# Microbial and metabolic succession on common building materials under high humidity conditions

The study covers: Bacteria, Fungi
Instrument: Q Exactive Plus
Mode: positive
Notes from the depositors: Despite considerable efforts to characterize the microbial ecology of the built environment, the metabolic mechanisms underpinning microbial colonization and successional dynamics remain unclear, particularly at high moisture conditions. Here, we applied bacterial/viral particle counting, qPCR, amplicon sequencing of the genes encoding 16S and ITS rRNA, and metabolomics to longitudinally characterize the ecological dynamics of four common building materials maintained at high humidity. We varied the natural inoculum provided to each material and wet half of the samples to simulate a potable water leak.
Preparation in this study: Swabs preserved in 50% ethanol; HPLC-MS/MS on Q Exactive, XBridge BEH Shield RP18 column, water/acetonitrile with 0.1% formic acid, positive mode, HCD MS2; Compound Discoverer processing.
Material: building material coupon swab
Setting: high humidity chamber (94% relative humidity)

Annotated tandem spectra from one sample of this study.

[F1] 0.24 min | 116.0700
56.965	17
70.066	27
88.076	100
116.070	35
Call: Likely formula C5H9NO2 ([M+H]+, ion C5H10NO2+).
Peaks:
70.066 C4H8N+
88.076 C4H10NO+
116.070 C5H10NO2+ (precursor)

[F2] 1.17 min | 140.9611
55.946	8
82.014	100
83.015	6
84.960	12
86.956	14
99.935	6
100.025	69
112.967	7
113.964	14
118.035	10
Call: Unknown.

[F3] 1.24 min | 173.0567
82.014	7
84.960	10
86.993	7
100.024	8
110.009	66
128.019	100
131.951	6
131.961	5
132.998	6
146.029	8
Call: No annotation.

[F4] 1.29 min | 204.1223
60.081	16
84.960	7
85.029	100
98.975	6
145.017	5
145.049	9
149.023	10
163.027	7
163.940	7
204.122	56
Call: The ion is C9H18NO4+. Class: Fatty Acyls.
Peaks:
60.081 C3H10N+
85.029 C4H5O2+
145.049 C6H9O4+
204.122 C9H18NO4+ (precursor)
Structure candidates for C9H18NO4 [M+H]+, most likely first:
Acetylcarnitine, CC(=O)OC(CC(=O)O)C[N+](C)(C)C, p=30%
none of these, p=70%

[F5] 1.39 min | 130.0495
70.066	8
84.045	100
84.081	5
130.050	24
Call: Likely formula C5H7NO3 ([M+H]+, ion C5H8NO3+). Class: Carboxylic acids and derivatives.
Peaks:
84.045 C4H6NO+
130.050 C5H8NO3+ (precursor)
Structure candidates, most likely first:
glutamic acid, NC(CCC(=O)O)C(=O)O as [M+H-H2O]+, p=7%
4-Oxoproline, O=C1CNC(C(=O)O)C1 as [M+H]+, p=6%
none of these, p=87%

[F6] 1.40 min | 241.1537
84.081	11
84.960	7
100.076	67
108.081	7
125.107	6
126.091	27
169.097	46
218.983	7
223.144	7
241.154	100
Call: The ion is C12H21N2O3+.
Peaks:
84.081 C5H10N+
100.076 C5H10NO+
108.081 C7H10N+
125.107 C7H13N2+
126.091 C7H12NO+
169.097 C8H13N2O2+
223.144 C12H19N2O2+
241.154 C12H21N2O3+ (precursor)

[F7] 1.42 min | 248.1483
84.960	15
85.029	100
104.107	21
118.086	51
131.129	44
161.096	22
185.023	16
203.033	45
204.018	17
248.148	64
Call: acylcarnitine; CAR 4:0;O; C11H21NO5; [M+H]+.
Peaks:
85.029 C4H5O2+
104.107 C5H14NO+
118.086 C5H12NO2+
248.148 C11H22NO5+ (precursor)

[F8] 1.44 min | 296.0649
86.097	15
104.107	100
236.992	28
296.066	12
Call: C8H20NO6P, seen as [M+K]+; assigned to Glycero-3-phosphocholine, C[N+](C)(C)CCOP(=O)([O-])OCC(O)CO.
Peaks:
86.097 C5H12N+
104.107 C5H14NO+ choline
236.992 C5H11KO6P+
296.066 C8H20KNO6P+ (precursor)
Structure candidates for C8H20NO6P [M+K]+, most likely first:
Glycero-3-phosphocholine, C[N+](C)(C)CCOP(=O)([O-])OCC(O)CO, p=93%
none of these, p=7%
